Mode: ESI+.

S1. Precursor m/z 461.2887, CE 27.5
55.0550, 25 <C4H7+>
67.0549, 64 <C5H7+>
79.0548, 66 <C6H7+>
81.0704, 45 <C6H9+>
91.0546, 48 <C7H7+>
93.0703, 64 <C7H9+>
95.0496, 21 <C6H7O+>
95.0859, 21 <C7H11+>
105.0701, 30 <C8H9+>
107.0857, 29 <C8H11+>
119.0856, 21 <C9H11+>
135.1167, 22 <C10H15+>
207.1376, 22 <C13H19O2+>
461.2891, 100 <C27H41O6+ (precursor)>
Ion formula C27H41O6+; adduct and structure open.

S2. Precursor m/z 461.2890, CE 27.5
67.0550, 26 <C5H7+>
79.0548, 20 <C6H7+>
81.0341, 20 <C5H5O+>
81.0705, 28 <C6H9+>
91.0547, 18 <C7H7+>
93.0703, 19 <C7H9+>
95.0496, 12 <C6H7O+>
95.0859, 11 <C7H11+>
105.0702, 12 <C8H9+>
119.0857, 11 <C9H11+>
137.0959, 11 <C9H13O+>
165.0909, 100 <C10H13O2+>
443.2792, 13 <C27H39O5+ (H2O lost)>
461.2894, 63 <C27H41O6+ (precursor)>
Ion formula C27H41O6+; adduct and structure open.

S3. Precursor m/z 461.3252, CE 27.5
67.0549, 23 <C5H7+>
69.0705, 17 <C5H9+>
79.0548, 15 <C6H7+>
81.0704, 33 <C6H9+>
91.0546, 16 <C7H7+>
93.0703, 20 <C7H9+>
95.0859, 28 <C7H11+>
105.0702, 19 <C8H9+>
123.0804, 14 <C8H11O+>
151.0752, 100 <C9H11O2+>
175.1115, 21 <C12H15O+>
191.1064, 15 <C12H15O2+>
425.3030, 23
443.3198, 23
Ion formula C28H45O5+; adduct and structure open. Class: Prenol lipids.

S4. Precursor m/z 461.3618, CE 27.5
67.0549, 33 <C5H7+>
81.0704, 38 <C6H9+>
93.0703, 33 <C7H9+>
95.0859, 33 <C7H11+>
105.0702, 28 <C8H9+>
107.0858, 35 <C8H11+>
109.1014, 29 <C8H13+>
119.0857, 27 <C9H11+>
133.1012, 23 <C10H13+>
159.1170, 23 <C12H15+>
257.1898, 29
407.3301, 27 <C29H43O+ (3 H2O lost)>
425.3408, 67 <C29H45O2+ (2 H2O lost)>
443.3514, 100 <C29H47O3+ (H2O lost)>
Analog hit: Panaxatriol | CC1(C)CCCC(C)(C2CCC3(C)C2C(O)CC2C4(C)CCC(O)C(C)(C)C4C(O)CC23C)O1 | [M+H-H2O]+ | delta +1.9793 | +O -CH2. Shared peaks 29, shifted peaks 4. Ion formula C29H49O4+. Treat the relationship as a lead only.

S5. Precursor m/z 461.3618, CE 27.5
67.0549, 50 <C5H7+>
81.0704, 55 <C6H9+>
93.0703, 67 <C7H9+>
95.0859, 59 <C7H11+>
107.0857, 68 <C8H11+>
119.0856, 69 <C9H11+>
145.1010, 50 <C11H13+>
159.1166, 58 <C12H15+>
163.1480, 49 <C12H19+>
201.1634, 86 <C15H21+>
219.1739, 50 <C15H23O+>
407.3305, 54 <C29H43O+ (3 H2O lost)>
425.3411, 100 <C29H45O2+ (2 H2O lost)>
461.3614, 50 <C29H49O4+ (precursor)>
Level 3: related to the [M+H-H2O]+ ion of Panaxatriol, CC1(C)CCCC(C)(C2CCC3(C)C2C(O)CC2C4(C)CCC(O)C(C)(C)C4C(O)CC23C)O1, with +O -CH2 (+1.9793 Da). (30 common, 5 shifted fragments) Ion formula C29H49O4+. The formula is firmer than the structure.
